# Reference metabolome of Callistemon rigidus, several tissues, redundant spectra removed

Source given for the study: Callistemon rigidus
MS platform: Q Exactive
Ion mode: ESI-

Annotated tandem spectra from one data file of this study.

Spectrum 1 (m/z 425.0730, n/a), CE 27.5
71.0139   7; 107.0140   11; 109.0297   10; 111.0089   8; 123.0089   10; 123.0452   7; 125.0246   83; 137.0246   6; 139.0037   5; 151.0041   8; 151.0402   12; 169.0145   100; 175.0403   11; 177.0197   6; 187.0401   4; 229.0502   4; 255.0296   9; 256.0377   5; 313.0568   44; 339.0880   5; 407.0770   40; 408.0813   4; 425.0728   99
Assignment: Likely formula C18H18O12 ([M-H]-, ion C18H17O12-). Confidence 0.95.
Peak assignments: 71.0139 = C3H3O2-; 109.0297 = C6H5O2-; 111.0089 = C5H3O3-; 123.0452 = C7H7O2-; 125.0246 = C6H5O3-; 137.0246 = C7H5O3-; 151.0402 = C8H7O3-; 169.0145 = C7H5O5-; 175.0403 = C10H7O3-; 177.0197 = C9H5O4-; 187.0401 = C11H7O3-; 229.0502 = C13H9O4-; 313.0568 = C13H13O9-; 425.0728 = C18H17O12- precursor
Structure candidates for C18H18O12 [M-H]-, most likely first: O=C(OCC1OC(Oc2coccc2=O)C(O)C(O)C1O)c1cc(O)c(O)c(O)c1 0.22; O=C(OCC1OC(Oc2ccc(=O)oc2)C(O)C(O)C1O)c1cc(O)c(O)c(O)c1 0.15; something else 0.63

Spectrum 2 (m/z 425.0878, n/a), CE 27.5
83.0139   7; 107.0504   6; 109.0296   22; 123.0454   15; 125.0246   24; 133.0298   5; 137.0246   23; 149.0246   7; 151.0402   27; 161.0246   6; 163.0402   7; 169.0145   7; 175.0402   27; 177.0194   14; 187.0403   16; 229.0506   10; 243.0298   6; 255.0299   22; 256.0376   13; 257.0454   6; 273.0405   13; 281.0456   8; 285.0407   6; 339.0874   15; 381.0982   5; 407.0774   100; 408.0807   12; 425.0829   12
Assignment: Likely formula C22H18O9 ([M-H]-, ion C22H17O9-). Confidence 0.99.
Peak assignments: 83.0139 = C4H3O2-; 107.0504 = C7H7O-; 109.0296 = C6H5O2-; 123.0454 = C7H7O2-; 125.0246 = C6H5O3-; 133.0298 = C8H5O2-; 137.0246 = C7H5O3-; 149.0246 = C8H5O3-; 151.0402 = C8H7O3-; 161.0246 = C9H5O3-; 163.0402 = C9H7O3-; 169.0145 = C7H5O5-; 175.0402 = C10H7O3-; 177.0194 = C9H5O4-; 187.0403 = C11H7O3-; 229.0506 = C13H9O4-; 243.0298 = C13H7O5-; 256.0376 = C14H8O5-•; 257.0454 = C14H9O5-; 273.0405 = C14H9O6-; 281.0456 = C16H9O5-; 285.0407 = C15H9O6-; 339.0874 = C19H15O6- loss of C3H2O3; 381.0982 = C21H17O7- loss of CO2; 407.0774 = C22H15O8- loss of H2O

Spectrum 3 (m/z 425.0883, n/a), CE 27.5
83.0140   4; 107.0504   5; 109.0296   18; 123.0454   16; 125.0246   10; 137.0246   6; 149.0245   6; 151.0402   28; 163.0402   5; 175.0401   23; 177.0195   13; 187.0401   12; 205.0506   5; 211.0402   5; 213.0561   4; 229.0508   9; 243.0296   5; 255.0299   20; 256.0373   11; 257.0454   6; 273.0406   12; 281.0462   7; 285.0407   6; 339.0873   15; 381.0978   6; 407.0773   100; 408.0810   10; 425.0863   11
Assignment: Likely formula C22H18O9 ([M-H]-, ion C22H17O9-). Confidence 0.99.
Peak assignments: 83.0140 = C4H3O2-; 107.0504 = C7H7O-; 109.0296 = C6H5O2-; 123.0454 = C7H7O2-; 125.0246 = C6H5O3-; 137.0246 = C7H5O3-; 149.0245 = C8H5O3-; 151.0402 = C8H7O3-; 163.0402 = C9H7O3-; 175.0401 = C10H7O3-; 177.0195 = C9H5O4-; 187.0401 = C11H7O3-; 205.0506 = C11H9O4-; 211.0402 = C13H7O3-; 213.0561 = C13H9O3-; 229.0508 = C13H9O4-; 243.0296 = C13H7O5-; 256.0373 = C14H8O5-•; 257.0454 = C14H9O5-; 273.0406 = C14H9O6-; 281.0462 = C16H9O5-; 285.0407 = C15H9O6-; 339.0873 = C19H15O6- loss of C3H2O3; 381.0978 = C21H17O7- loss of CO2; 407.0773 = C22H15O8- loss of H2O; 425.0863 = C22H17O9- precursor

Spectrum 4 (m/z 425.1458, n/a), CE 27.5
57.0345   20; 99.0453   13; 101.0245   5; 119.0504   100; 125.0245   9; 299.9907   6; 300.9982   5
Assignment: Likely formula C20H26O10 ([M-H]-, ion C20H25O10-). Confidence 0.98.
Peak assignments: 57.0345 = C3H5O-; 99.0453 = C5H7O2-; 101.0245 = C4H5O3-; 119.0504 = C8H7O-; 125.0245 = C6H5O3-
Structure candidates for C20H26O10 [M-H]-, most likely first: C=Cc1ccc(OC2OC(COC(=O)CC(C)(O)CC(=O)O)C(O)C(O)C2O)cc1 (in silico) 0.16; something else 0.84

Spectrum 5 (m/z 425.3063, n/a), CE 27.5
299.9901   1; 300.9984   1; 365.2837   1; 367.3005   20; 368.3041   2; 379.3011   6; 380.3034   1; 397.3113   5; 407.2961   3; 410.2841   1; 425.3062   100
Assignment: The ion is C28H41O3-. Confidence 0.99.
Peak assignments: 367.3005 = C26H39O- loss of C2H2O2; 379.3011 = C27H39O- loss of CH2O2; 397.3113 = C27H41O2- loss of CO; 407.2961 = C28H39O2- loss of H2O; 425.3062 = C28H41O3- precursor

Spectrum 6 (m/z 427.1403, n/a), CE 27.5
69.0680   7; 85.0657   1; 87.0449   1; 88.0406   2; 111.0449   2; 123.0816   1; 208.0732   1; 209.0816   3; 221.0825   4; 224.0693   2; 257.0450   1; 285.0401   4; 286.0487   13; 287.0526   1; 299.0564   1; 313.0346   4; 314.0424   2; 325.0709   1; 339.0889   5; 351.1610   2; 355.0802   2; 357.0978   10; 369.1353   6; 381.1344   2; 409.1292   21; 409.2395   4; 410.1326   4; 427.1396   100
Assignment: The ion is C23H23O8-. Confidence 0.99.
Peak assignments: 85.0657 = C5H9O-; 87.0449 = C4H7O2-; 111.0449 = C6H7O2-; 123.0816 = C8H11O-; 209.0816 = C11H13O4-; 221.0825 = C12H13O4-; 257.0450 = C14H9O5-; 285.0401 = C15H9O6-; 286.0487 = C15H10O6-•; 299.0564 = C16H11O6-; 339.0889 = C19H15O6- loss of C4H8O2; 357.0978 = C19H17O7- loss of C4H6O; 369.1353 = C21H21O6- loss of C2H2O2; 381.1344 = C22H21O6- loss of CH2O2; 409.1292 = C23H21O7- loss of H2O; 427.1396 = C23H23O8- precursor

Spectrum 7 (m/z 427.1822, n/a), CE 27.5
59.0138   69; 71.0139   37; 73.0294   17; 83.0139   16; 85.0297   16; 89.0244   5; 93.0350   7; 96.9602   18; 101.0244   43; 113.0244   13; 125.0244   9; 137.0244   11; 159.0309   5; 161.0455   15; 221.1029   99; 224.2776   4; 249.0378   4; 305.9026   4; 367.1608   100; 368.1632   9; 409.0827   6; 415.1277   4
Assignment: The ion is C17H31O12-. Confidence 0.98.
Peak assignments: 59.0138 = C2H3O2-; 71.0139 = C3H3O2-; 73.0294 = C3H5O2-; 83.0139 = C4H3O2-; 85.0297 = C4H5O2-; 89.0244 = C3H5O3-; 93.0350 = C6H5O-; 101.0244 = C4H5O3-; 113.0244 = C5H5O3-; 125.0244 = C6H5O3-; 137.0244 = C7H5O3-; 159.0309 = C6H7O5-; 161.0455 = C6H9O5-; 221.1029 = C9H17O6-; 367.1608 = C15H27O10- loss of C2H4O2

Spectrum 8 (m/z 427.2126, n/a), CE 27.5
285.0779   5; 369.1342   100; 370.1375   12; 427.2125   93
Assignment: Likely formula C25H32O6 ([M-H]-, ion C25H31O6-). Likely class: Benzopyrans. Confidence 0.98.
Peak assignments: 285.0779 = C16H13O5-; 369.1342 = C21H21O6- loss of C4H10; 427.2125 = C25H31O6- precursor
Structure candidates for C25H32O6 [M-H]-, most likely first: CC(C)CC1C2=C(Oc3c(C(=O)C(C)C)c(O)cc(O)c31)C(C)(C)C(=O)C(C)(C)C2=O 0.15; CC(C)CC1C2=C(Oc3cc(O)c(C(=O)C(C)C)c(O)c31)C(C)(C)C(=O)C(C)(C)C2=O 0.06; Cc1c(O)c(C(=O)C(C)C)c2c(c1O)C(C(C)C)C1=C(O2)C(C)(C)C(=O)C(C)(C)C1=O 0.05; COc1cc(O)c2c(c1C(=O)C(C)C)OC1=C(C(=O)C(C)(C)C(=O)C1(C)C)C2C(C)C 0.03; something else 0.71

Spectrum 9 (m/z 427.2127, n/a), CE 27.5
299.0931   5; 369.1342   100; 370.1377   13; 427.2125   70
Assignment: Likely formula C25H32O6 ([M-H]-, ion C25H31O6-). Confidence 0.97.
Peak assignments: 299.0931 = C17H15O5-; 369.1342 = C21H21O6- loss of C4H10; 427.2125 = C25H31O6- precursor
Structure candidates for C25H32O6 [M-H]-, most likely first: CC(C)CC1C2=C(Oc3c(C(=O)C(C)C)c(O)cc(O)c31)C(C)(C)C(=O)C(C)(C)C2=O 0.15; CC(C)CC1C2=C(Oc3cc(O)c(C(=O)C(C)C)c(O)c31)C(C)(C)C(=O)C(C)(C)C2=O 0.06; Cc1c(O)c(C(=O)C(C)C)c2c(c1O)C(C(C)C)C1=C(O2)C(C)(C)C(=O)C(C)(C)C1=O 0.05; COc1cc(O)c2c(c1C(=O)C(C)C)OC1=C(C(=O)C(C)(C)C(=O)C1(C)C)C2C(C)C 0.03; something else 0.71

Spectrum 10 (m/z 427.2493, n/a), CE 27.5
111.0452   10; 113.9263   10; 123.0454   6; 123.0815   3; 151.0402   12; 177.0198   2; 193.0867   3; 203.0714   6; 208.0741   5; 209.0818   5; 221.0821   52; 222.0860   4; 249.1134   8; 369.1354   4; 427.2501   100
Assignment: The ion is C26H35O5-. Confidence 0.97.
Peak assignments: 111.0452 = C6H7O2-; 123.0454 = C7H7O2-; 123.0815 = C8H11O-; 151.0402 = C8H7O3-; 177.0198 = C9H5O4-; 193.0867 = C11H13O3-; 203.0714 = C12H11O3-; 209.0818 = C11H13O4-; 221.0821 = C12H13O4-; 249.1134 = C14H17O4-; 427.2501 = C26H35O5- precursor

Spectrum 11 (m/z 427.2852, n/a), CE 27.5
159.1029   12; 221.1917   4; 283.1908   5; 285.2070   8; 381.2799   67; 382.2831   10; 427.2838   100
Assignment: The ion is C27H39O4-. Confidence 0.99.
Peak assignments: 159.1029 = C8H15O3-; 221.1917 = C15H25O-; 285.2070 = C16H29O4-; 381.2799 = C26H37O2- loss of CH2O2; 427.2838 = C27H39O4- precursor

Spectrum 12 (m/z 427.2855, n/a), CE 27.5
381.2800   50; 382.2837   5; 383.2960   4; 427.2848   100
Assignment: The ion is C27H39O4-. Confidence 0.99.
Peak assignments: 381.2800 = C26H37O2- loss of CH2O2; 383.2960 = C26H39O2- loss of CO2; 427.2848 = C27H39O4- precursor

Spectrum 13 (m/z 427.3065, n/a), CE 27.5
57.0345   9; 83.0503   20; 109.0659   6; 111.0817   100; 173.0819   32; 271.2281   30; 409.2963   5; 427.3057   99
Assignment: Likely formula C24H44O6 ([M-H]-, ion C24H43O6-). Confidence 1.00.
Peak assignments: 57.0345 = C3H5O-; 83.0503 = C5H7O-; 109.0659 = C7H9O-; 111.0817 = C7H11O-; 173.0819 = C8H13O4-; 271.2281 = C16H31O3-; 409.2963 = C24H41O5- loss of H2O; 427.3057 = C24H43O6- precursor
Structure candidates for C24H44O6 [M-H]-, most likely first: O=C(O)CCCCCCCCCCCCCCCOC(=O)CCCCCCC(=O)O (in silico) 0.20; something else 0.80

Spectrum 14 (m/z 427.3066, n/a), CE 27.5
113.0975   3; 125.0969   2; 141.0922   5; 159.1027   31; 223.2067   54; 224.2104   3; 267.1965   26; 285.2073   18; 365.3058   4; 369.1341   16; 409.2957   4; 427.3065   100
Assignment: Likely formula C24H44O6 ([M-H]-, ion C24H43O6-). Likely class: Fatty Acyls. Confidence 1.00.
Peak assignments: 113.0975 = C7H13O-; 125.0969 = C8H13O-; 141.0922 = C8H13O2-; 159.1027 = C8H15O3-; 223.2067 = C15H27O-; 267.1965 = C16H27O3-; 285.2073 = C16H29O4-; 365.3058 = C23H41O3- loss of CH2O3; 409.2957 = C24H41O5- loss of H2O; 427.3065 = C24H43O6- precursor
Structure candidates for C24H44O6 [M-H]-, most likely first: O=C(O)CCCCCCCCCCCCCCC(=O)OCCCCCCCC(=O)O (in silico) 0.20; something else 0.80

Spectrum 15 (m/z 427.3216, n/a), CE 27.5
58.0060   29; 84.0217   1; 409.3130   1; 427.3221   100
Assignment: Likely formula C28H44O3 ([M-H]-, ion C28H43O3-). Confidence 0.97.
Peak assignments: 409.3130 = C28H41O2- loss of H2O; 427.3221 = C28H43O3- precursor
Structure candidates for C28H44O3 [M-H]-, most likely first: CC(C)=CCCC(C)C1CCC2C3=CCC4C(C(=O)O)C(O)CCC4(C)C3CCC21C 0.13; something else 0.87

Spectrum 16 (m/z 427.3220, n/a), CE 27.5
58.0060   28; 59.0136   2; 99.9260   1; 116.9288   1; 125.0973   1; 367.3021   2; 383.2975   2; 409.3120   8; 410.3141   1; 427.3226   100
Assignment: Likely formula C28H44O3 ([M-H]-, ion C28H43O3-). Likely class: Steroids and steroid derivatives. Confidence 0.93.
Peak assignments: 59.0136 = C2H3O2-; 125.0973 = C8H13O-; 367.3021 = C26H39O- loss of C2H4O2; 383.2975 = C26H39O2- loss of C2H4O; 409.3120 = C28H41O2- loss of H2O; 427.3226 = C28H43O3- precursor
Structure candidates for C28H44O3 [M-H]-, most likely first: CC(C)=CCCC(C)C1CCC2C3=CCC4C(C(=O)O)C(O)CCC4(C)C3CCC21C 0.13; something else 0.87

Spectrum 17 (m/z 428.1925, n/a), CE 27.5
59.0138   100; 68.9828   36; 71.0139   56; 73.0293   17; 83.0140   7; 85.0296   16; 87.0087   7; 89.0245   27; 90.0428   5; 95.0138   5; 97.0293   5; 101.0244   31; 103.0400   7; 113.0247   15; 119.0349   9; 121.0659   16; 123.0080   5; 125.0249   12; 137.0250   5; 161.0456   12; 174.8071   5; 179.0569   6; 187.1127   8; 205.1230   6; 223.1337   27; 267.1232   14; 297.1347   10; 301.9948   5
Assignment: The ion is C20H30NO9-. Confidence 0.95.
Peak assignments: 59.0138 = C2H3O2-; 71.0139 = C3H3O2-; 73.0293 = C3H5O2-; 83.0140 = C4H3O2-; 85.0296 = C4H5O2-; 87.0087 = C3H3O3-; 89.0245 = C3H5O3-; 95.0138 = C5H3O2-; 97.0293 = C5H5O2-; 101.0244 = C4H5O3-; 103.0400 = C4H7O3-; 113.0247 = C5H5O3-; 119.0349 = C4H7O4-; 121.0659 = C8H9O-; 125.0249 = C6H5O3-; 137.0250 = C7H5O3-; 161.0456 = C6H9O5-; 179.0569 = C6H11O6-; 187.1127 = C13H15O-; 205.1230 = C13H17O2-; 223.1337 = C13H19O3-; 267.1232 = C14H19O5-; 297.1347 = C15H21O6-

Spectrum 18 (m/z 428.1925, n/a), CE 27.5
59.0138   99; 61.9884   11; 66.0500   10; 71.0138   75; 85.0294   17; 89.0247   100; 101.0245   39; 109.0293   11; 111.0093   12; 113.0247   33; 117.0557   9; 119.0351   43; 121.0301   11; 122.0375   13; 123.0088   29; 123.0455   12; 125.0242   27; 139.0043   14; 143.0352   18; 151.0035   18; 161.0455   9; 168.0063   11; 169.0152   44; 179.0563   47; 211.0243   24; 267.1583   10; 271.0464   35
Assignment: The ion is C20H30NO9-. Confidence 0.95.
Peak assignments: 59.0138 = C2H3O2-; 71.0138 = C3H3O2-; 85.0294 = C4H5O2-; 89.0247 = C3H5O3-; 101.0245 = C4H5O3-; 109.0293 = C6H5O2-; 111.0093 = C5H3O3-; 113.0247 = C5H5O3-; 117.0557 = C5H9O3-; 119.0351 = C4H7O4-; 121.0301 = C7H5O2-; 122.0375 = C7H6O2-•; 123.0455 = C7H7O2-; 125.0242 = C6H5O3-; 143.0352 = C6H7O4-; 161.0455 = C6H9O5-; 168.0063 = C7H4O5-•; 169.0152 = C7H5O5-; 179.0563 = C6H11O6-; 211.0243 = C9H7O6-; 271.0464 = C11H11O8-

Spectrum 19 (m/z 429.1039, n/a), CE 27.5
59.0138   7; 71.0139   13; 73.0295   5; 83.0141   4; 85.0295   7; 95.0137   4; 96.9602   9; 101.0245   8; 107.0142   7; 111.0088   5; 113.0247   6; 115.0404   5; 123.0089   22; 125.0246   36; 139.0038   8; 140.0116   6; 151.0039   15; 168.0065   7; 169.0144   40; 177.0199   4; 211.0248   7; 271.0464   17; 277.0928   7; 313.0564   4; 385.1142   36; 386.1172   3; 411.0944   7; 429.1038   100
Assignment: Likely formula C18H22O12 ([M-H]-, ion C18H21O12-). Confidence 0.99.
Peak assignments: 59.0138 = C2H3O2-; 71.0139 = C3H3O2-; 73.0295 = C3H5O2-; 83.0141 = C4H3O2-; 85.0295 = C4H5O2-; 95.0137 = C5H3O2-; 101.0245 = C4H5O3-; 111.0088 = C5H3O3-; 113.0247 = C5H5O3-; 115.0404 = C5H7O3-; 125.0246 = C6H5O3-; 140.0116 = C6H4O4-•; 168.0065 = C7H4O5-•; 169.0144 = C7H5O5-; 177.0199 = C9H5O4-; 211.0248 = C9H7O6-; 271.0464 = C11H11O8-; 277.0928 = C11H17O8-; 313.0564 = C13H13O9-; 385.1142 = C17H21O10- loss of CO2; 411.0944 = C18H19O11- loss of H2O; 429.1038 = C18H21O12- precursor

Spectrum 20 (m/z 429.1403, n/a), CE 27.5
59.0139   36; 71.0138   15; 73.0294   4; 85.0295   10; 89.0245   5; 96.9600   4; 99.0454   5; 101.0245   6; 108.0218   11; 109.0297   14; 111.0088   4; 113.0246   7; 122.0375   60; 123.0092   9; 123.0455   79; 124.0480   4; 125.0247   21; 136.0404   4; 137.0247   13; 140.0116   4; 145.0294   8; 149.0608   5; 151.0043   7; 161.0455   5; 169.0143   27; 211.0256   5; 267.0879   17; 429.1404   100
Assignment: Likely formula C19H26O11 ([M-H]-, ion C19H25O11-). Confidence 0.84.
Peak assignments: 59.0139 = C2H3O2-; 71.0138 = C3H3O2-; 73.0294 = C3H5O2-; 85.0295 = C4H5O2-; 89.0245 = C3H5O3-; 99.0454 = C5H7O2-; 101.0245 = C4H5O3-; 108.0218 = C6H4O2-•; 109.0297 = C6H5O2-; 111.0088 = C5H3O3-; 113.0246 = C5H5O3-; 122.0375 = C7H6O2-•; 123.0455 = C7H7O2-; 125.0247 = C6H5O3-; 137.0247 = C7H5O3-; 145.0294 = C9H5O2-; 149.0608 = C9H9O2-; 161.0455 = C6H9O5-; 169.0143 = C7H5O5-; 211.0256 = C9H7O6-; 267.0879 = C13H15O6-; 429.1404 = C19H25O11- precursor

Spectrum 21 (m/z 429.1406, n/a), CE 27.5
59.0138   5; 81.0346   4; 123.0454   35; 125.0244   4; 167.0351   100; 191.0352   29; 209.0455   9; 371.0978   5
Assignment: Likely formula C19H26O11 ([M-H]-, ion C19H25O11-). Confidence 1.00.
Peak assignments: 59.0138 = C2H3O2-; 81.0346 = C5H5O-; 123.0454 = C7H7O2-; 125.0244 = C6H5O3-; 167.0351 = C8H7O4-; 191.0352 = C10H7O4-; 209.0455 = C10H9O5-; 371.0978 = C16H19O10- loss of C3H6O

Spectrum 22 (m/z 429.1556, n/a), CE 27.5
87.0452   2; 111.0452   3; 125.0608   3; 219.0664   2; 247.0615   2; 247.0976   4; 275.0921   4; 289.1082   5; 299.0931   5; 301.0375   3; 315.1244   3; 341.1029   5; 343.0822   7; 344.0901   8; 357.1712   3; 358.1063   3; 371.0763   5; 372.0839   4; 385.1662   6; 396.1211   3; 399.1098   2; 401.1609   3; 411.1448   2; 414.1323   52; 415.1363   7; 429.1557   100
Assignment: Likely formula C23H26O8 ([M-H]-, ion C23H25O8-). Confidence 0.99.
Peak assignments: 87.0452 = C4H7O2-; 111.0452 = C6H7O2-; 125.0608 = C7H9O2-; 219.0664 = C12H11O4-; 247.0615 = C13H11O5-; 247.0976 = C14H15O4-; 275.0921 = C15H15O5-; 289.1082 = C16H17O5-; 299.0931 = C17H15O5-; 315.1244 = C18H19O5-; 341.1029 = C19H17O6- loss of C4H8O2; 343.0822 = C18H15O7- loss of C5H10O; 344.0901 = C18H16O7-•; 357.1712 = C21H25O5- loss of C2O3; 385.1662 = C22H25O6- loss of CO2; 399.1098 = C21H19O8- loss of C2H6; 401.1609 = C22H25O7- loss of CO; 411.1448 = C23H23O7- loss of H2O; 414.1323 = C22H22O8-•; 429.1557 = C23H25O8- precursor
